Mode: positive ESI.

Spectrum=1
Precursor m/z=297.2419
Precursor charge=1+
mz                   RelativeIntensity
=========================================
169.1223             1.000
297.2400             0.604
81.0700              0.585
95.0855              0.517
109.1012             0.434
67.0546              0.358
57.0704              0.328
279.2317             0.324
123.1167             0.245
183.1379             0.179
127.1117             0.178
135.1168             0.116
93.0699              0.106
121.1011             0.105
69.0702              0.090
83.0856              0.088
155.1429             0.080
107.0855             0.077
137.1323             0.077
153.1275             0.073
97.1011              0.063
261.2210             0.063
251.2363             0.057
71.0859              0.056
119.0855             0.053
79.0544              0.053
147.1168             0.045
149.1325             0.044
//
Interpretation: No confident match or formula. Eluted at 5.6 min.

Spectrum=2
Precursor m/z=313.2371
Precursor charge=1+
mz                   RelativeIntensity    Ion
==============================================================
277.2162             1.000                C18H29O2+
93.0699              0.928                C7H9+
81.0700              0.786                C6H9+
231.2108             0.720
57.0704              0.631                C4H9+
95.0856              0.593                C7H11+
119.0855             0.544                C9H11+
67.0546              0.531                C5H7+
141.1273             0.518                C9H17O+
71.0857              0.458                C5H11+
109.1011             0.406                C8H13+
295.2259             0.364                C18H31O3+
121.1012             0.347                C9H13+
113.0961             0.332                C7H13O+
133.1014             0.323
183.1742             0.298
107.0855             0.276                C8H11+
225.0551             0.256
85.1013              0.254                C6H13+
83.0858              0.233                C6H11+
69.0703              0.233                C5H9+
135.1169             0.219                C10H15+
91.0543              0.214
147.1170             0.206                C11H15+
127.1116             0.190
249.2215             0.189                C17H29O+
105.0337             0.189
123.1170             0.185                C9H15+
//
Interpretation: Level 3: related to the [M+H-H2O]+ ion of 8-hydroxy-8-(3-octyloxiran-2-yl)octanoic acid, CCCCCCCCC1OC1C(O)CCCCCCC(=O)O, with +O (+15.9949 Da). That gives C18H33O4+. The formula is firmer than the structure. Eluted at 4.4 min.

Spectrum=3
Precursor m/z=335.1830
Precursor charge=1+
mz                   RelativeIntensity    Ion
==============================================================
335.1832             1.000                precursor
317.1722             0.032                C17H26NaO4+
81.0703              0.020                C6H9+
107.0851             0.018                C8H11+
145.1016             0.017                C11H13+
123.0807             0.016                C8H11O+
95.0493              0.015                C6H7O+
249.1460             0.014                C13H22NaO3+
109.0646             0.014                C7H9O+
317.2069             0.012
195.0995             0.012                C9H16NaO3+
125.0600             0.012                C7H9O2+
99.0441              0.011                C5H7O2+
119.9404             0.010
71.0497              0.010                C4H7O+
147.1156             0.009
95.0857              0.009                C7H11+
50.0425              0.008
//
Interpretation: Likely formula C17H28O5 ([M+Na]+, ion C17H28NaO5+). Estimated probability 0.93. Eluted at 3.4 min.
Candidates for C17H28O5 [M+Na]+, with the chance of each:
17% Neomethynolide, CC1CC(C)C(O)C(C)C(=O)OC(C(C)O)C(C)C=CC1=O
5% Methynolide, CCC1OC(=O)C(C)C(O)C(C)CC(C)C(=O)C=CC1(C)O
5% CC1=CCCC(C)(O)C(C)OC(=O)C=CC(C)(O)CCC1O (in silico)
3% CC1CCC(O)C2(C)OC2C=CC(C)(O)CCC(=O)OC1C (in silico)
3% CC1CCC2OC2(C)C(O)CCC(C)(O)C=CC(=O)OC1C (in silico)
67% other

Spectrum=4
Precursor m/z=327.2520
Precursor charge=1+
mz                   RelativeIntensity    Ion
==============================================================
327.2506             1.000                precursor
69.0702              0.167                C5H9+
83.0856              0.154                C6H11+
97.1010              0.149                C7H13+
95.0857              0.148                C7H11+
81.0700              0.126                C6H9+
95.0159              0.102
109.1012             0.090                C8H13+
57.0704              0.083                C4H9+
67.0546              0.071                C5H7+
55.0547              0.068                C4H7+
89.0598              0.064
123.1165             0.061                C9H15+
133.1013             0.057                C10H13+
119.0856             0.050                C9H11+
161.1327             0.049                C12H17+
147.1164             0.049                C11H15+
111.1168             0.049                C8H15+
121.1011             0.037                C9H13+
245.2271             0.036                C18H29+
189.1632             0.033
93.0698              0.033                C7H9+
135.1164             0.032                C10H15+
105.0698             0.032                C8H9+
107.0854             0.030                C8H11+
149.1320             0.029                C11H17+
71.0857              0.028                C5H11+
125.0962             0.028
//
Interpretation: Tentative: Nephromopsic acid (C19H34O4, [M+H]+), CCCCCCCCCCCCCC1OC(=O)C(C)C1C(=O)O, or a close isomer. Could also be Neodihydroprotolichesterinic acid. Eluted at 5.3 min.

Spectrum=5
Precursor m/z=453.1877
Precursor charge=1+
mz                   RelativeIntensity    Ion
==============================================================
453.1883             1.000                precursor
179.0466             0.122                C11H8NaO+
161.0363             0.116
235.1096             0.046                C15H16NaO+
291.1720             0.029                C19H24NaO+
79.0544              0.026                C6H7+
109.1010             0.018                C8H13+
149.0596             0.017                C9H9O2+
137.0363             0.016
217.0986             0.014
337.1180             0.014
95.0855              0.014                C7H11+
333.1826             0.014                C21H26NaO2+
105.0333             0.014                C7H5O+
197.0569             0.013                C11H10NaO2+
81.0700              0.011                C6H9+
83.0856              0.011                C6H11+
125.0958             0.010                C8H13O+
89.0598              0.009
227.1270             0.009                C12H19O4+
93.0697              0.009                C7H9+
239.0677             0.008                C13H12NaO3+
189.1127             0.008                C9H17O4+
163.1113             0.008                C11H15O+
97.1012              0.008                C7H13+
67.0544              0.007                C5H7+
277.1184             0.007
123.1166             0.007                C9H15+
//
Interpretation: Likely formula C24H30O7 ([M+Na]+, ion C24H30NaO7+). Another ion of the same compound would help confirm this. Estimated probability 0.90. Eluted at 4.7 min.

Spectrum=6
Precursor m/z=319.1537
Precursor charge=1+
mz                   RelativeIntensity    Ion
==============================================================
319.1540             1.000                precursor
149.0234             0.310                C8H5O3+
81.0702              0.061                C6H9+
83.0857              0.045                C6H11+
301.2162             0.042
95.0856              0.037                C7H11+
121.1013             0.037                C9H13+
67.0545              0.035                C5H7+
107.0854             0.035                C8H11+
105.0335             0.035                C7H5O+
109.1012             0.035                C8H13+
135.1156             0.034
69.0701              0.032                C5H9+
161.0960             0.028                C11H13O+
230.2724             0.027
93.0701              0.026                C7H9+
55.0546              0.026                C4H7+
188.0583             0.024
60.9812              0.022
56.0157              0.019
//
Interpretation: The ion is C18H23O5+. Estimated probability 0.92. Eluted at 5.1 min.

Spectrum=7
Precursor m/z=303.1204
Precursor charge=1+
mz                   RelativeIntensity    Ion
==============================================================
303.1207             1.000                precursor
187.0365             0.160                C9H8NaO3+
139.0731             0.032                C6H12NaO2+
233.0838             0.015
99.0443              0.014                C5H7O2+
95.0856              0.013                C7H11+
151.0391             0.013                C8H7O3+
135.0804             0.012                C9H11O+
285.1462             0.011
109.0652             0.011                C7H9O+
123.0807             0.010                C8H11O+
119.0854             0.010                C9H11+
93.0699              0.009                C7H9+
107.0856             0.008                C8H11+
161.0972             0.008
107.0484             0.008                C7H7O+
60.0627              0.008
66.9056              0.007
87.9548              0.007
53.0572              0.006
//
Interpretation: Likely formula C15H20O5 ([M+Na]+, ion C15H20NaO5+). Estimated probability 0.98. Eluted at 3.5 min.
Candidates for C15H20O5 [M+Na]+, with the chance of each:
14% CC(C)(O)CC(=O)CC(C)(O)c1ccc(C(=O)O)cc1
86% other

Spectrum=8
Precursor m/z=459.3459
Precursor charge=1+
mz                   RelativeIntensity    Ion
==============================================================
459.3469             1.000                precursor
95.0855              0.296                C7H11+
109.1010             0.228                C8H13+
69.0703              0.219                C5H9+
81.0701              0.217                C6H9+
121.1012             0.203                C9H13+
107.0857             0.175                C8H11+
163.1479             0.170                C12H19+
85.1013              0.158                C6H13+
71.0859              0.151                C5H11+
123.1171             0.138                C9H15+
135.1166             0.135                C10H15+
395.3311             0.134                C28H43O+
93.0700              0.123                C7H9+
423.3224             0.121
309.2760             0.116
441.3335             0.104
133.1013             0.101                C10H13+
149.1325             0.097                C11H17+
97.1013              0.090                C7H13+
105.0701             0.085                C8H9+
147.1166             0.084                C11H15+
119.0852             0.083                C9H11+
83.0854              0.082                C6H11+
55.0548              0.076                C4H7+
387.8888             0.075
175.1107             0.074
287.2732             0.074                C21H35+
//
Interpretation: The ion is C29H47O4+. Estimated probability 1.00. Eluted at 6.8 min.

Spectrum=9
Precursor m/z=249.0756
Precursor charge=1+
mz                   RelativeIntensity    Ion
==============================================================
189.0546             1.000                C11H9O3+
249.0750             0.219                precursor
221.0805             0.160                C12H13O4+
193.0850             0.113                C11H13O3+
189.0893             0.066
106.0773             0.059
//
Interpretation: Ion formula probably C13H13O5+. Estimated probability 0.83. Eluted at 0.7 min.

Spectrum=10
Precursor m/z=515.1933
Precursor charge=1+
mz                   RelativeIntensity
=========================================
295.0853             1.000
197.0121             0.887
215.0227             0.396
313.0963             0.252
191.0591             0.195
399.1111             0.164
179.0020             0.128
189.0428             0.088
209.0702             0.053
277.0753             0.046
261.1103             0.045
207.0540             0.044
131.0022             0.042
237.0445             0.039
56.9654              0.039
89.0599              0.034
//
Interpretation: Unassigned. Eluted at 3.8 min.

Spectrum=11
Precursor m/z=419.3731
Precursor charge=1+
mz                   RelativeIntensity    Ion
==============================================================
89.0597              1.000
303.2291             0.374
71.0859              0.284                C5H11+
57.0704              0.272                C4H9+
133.0859             0.265
85.1013              0.228                C6H13+
195.1228             0.146                C8H19O5+
107.0700             0.096                C4H11O3+
97.1012              0.080                C7H13+
69.0703              0.070                C5H9+
177.1121             0.066
83.0858              0.049                C6H11+
151.0960             0.038
139.0728             0.038
95.0853              0.035
109.1013             0.033
379.7822             0.032
419.3756             0.030                precursor
//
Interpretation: Likely formula C24H50O5 ([M+H]+, ion C24H51O5+). Class: Organooxygen compounds. Estimated probability 0.96. Eluted at 7.0 min.
Candidates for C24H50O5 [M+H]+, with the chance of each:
49% 2-[2-[2-(2-hexadecoxyethoxy)ethoxy]ethoxy]ethanol, CCCCCCCCCCCCCCCCOCCOCCOCCOCCO
51% other

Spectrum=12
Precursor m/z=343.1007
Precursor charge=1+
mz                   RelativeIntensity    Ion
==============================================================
181.0496             1.000                C9H9O4+
87.0439              0.159                C4H7O2+
127.0389             0.130                C6H7O3+
251.9606             0.081
81.0335              0.081                C5H5O+
140.0467             0.080
166.1909             0.074
297.7943             0.071
65.0796              0.062
69.0341              0.056                C4H5O+
//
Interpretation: The ion is C15H19O9+. Estimated probability 1.00. Eluted at 1.8 min.

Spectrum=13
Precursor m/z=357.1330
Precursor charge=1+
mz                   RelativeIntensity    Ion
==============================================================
147.0440             1.000                C9H7O2+
149.0598             0.460                C9H9O2+
105.0335             0.143                C7H5O+
191.0691             0.049
83.0858              0.038
57.0704              0.037
339.1913             0.036
95.0855              0.035
81.0699              0.032
107.0858             0.030
//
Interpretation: Likely formula C20H20O6 ([M+H]+, ion C20H21O6+). Estimated probability 0.86. Eluted at 4.6 min.

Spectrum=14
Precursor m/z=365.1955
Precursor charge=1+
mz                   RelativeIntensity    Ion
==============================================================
259.1331             1.000                C16H19O3+
365.1931             0.366                precursor
277.1439             0.219                C16H21O4+
303.1589             0.079                C18H23O4+
117.0698             0.071                C9H9+
347.1836             0.039
241.1230             0.036
135.0438             0.031
//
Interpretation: The ion is C20H29O6+. Estimated probability 0.96. Eluted at 3.6 min.

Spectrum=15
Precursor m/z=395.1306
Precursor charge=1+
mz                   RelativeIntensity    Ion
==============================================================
395.1309             1.000                precursor
233.0784             0.262                C11H14NaO4+
321.0941             0.045                C14H18NaO7+
261.0745             0.037
87.0441              0.015                C4H7O2+
185.0426             0.012                C6H10NaO5+
210.0719             0.011
377.1954             0.009
183.0985             0.008
//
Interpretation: Likely formula C17H24O9 ([M+Na]+, ion C17H24NaO9+). Estimated probability 0.97. Eluted at 2.8 min.

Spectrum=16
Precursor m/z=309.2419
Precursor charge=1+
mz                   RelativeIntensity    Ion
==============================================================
309.2415             1.000                precursor
81.0700              0.352                C6H9+
123.0804             0.294                C8H11O+
95.0855              0.257                C7H11+
69.0702              0.218                C5H9+
291.2310             0.214                C19H31O2+
291.1945             0.199
57.0704              0.164                C4H9+
109.0648             0.146                C7H9O+
137.0598             0.122
139.1118             0.115                C9H15O+
67.0546              0.114                C5H7+
83.0856              0.114                C6H11+
93.0699              0.110                C7H9+
109.1012             0.096                C8H13+
79.0544              0.092                C6H7+
151.0752             0.092
105.0698             0.084                C8H9+
55.0547              0.083                C4H7+
133.1012             0.080                C10H13+
55.0184              0.079
107.0856             0.079                C8H11+
71.0858              0.077                C5H11+
193.1581             0.076                C13H21O+
263.1998             0.075
121.1009             0.073                C9H13+
179.1428             0.072                C12H19O+
97.1013              0.068                C7H13+
//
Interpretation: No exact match. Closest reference: FA 18:3;O ([M+H]+ 295.2268), shifted by +14.0157 (+CH2). Formula C19H32O3, [M+H]+. The formula is firmer than the structure. Eluted at 4.8 min.

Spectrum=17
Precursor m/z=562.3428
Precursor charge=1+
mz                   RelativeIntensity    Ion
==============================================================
87.0441              1.000                C4H7O2+
89.0597              0.720                C4H9O2+
133.0859             0.292                C6H13O3+
113.0597             0.224                C6H9O2+
103.0390             0.196                C4H7O3+
131.0706             0.086                C6H11O3+
177.1116             0.062                C8H17O4+
157.0493             0.054                C7H9O4+
95.0489              0.045                C6H7O+
//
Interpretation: Likely formula C24H48O13 ([M+NH4]+, ion C24H52NO13+). Estimated probability 0.97. Eluted at 2.7 min.
Candidates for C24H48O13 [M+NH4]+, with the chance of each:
22% CC(=O)OCCOCCOCCOCCOCCOCCOCCOCCOCCOCCOCCO (in silico)
78% other

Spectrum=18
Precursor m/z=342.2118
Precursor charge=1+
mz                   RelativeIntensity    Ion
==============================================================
87.0441              1.000                C4H7O2+
131.0701             0.192                C6H11O3+
181.0495             0.127                C9H9O4+
89.0598              0.092                C4H9O2+
133.0860             0.083                C6H13O3+
113.0596             0.059                C6H9O2+
73.0649              0.048                C4H9O+
219.1235             0.047
69.0340              0.040                C4H5O+
175.0958             0.037
96.9835              0.037
//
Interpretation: Likely formula C14H28O8 ([M+NH4]+, ion C14H32NO8+). Estimated probability 0.98. Eluted at 2.0 min.
Candidates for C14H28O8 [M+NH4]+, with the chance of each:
34% formylmethyl hexaethylene glycol, O=CCOCCOCCOCCOCCOCCOCCO
5% O=C(O)CCCOCCOCCOCCOCCOCCO (in silico)
61% other

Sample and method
Organism: Homo sapiens
MS platform: Q Exactive
Sample: material: nasal cavity swab; clinical group: Staphylococcus aureus device infection; method: C18 reverse phase, positive ESI, Q Exactive; extract: ethanol-water (1:1); treatment: bacteriophage therapy with antibiotics; time: day 8
Dataset: Bacteriophage
Keywords: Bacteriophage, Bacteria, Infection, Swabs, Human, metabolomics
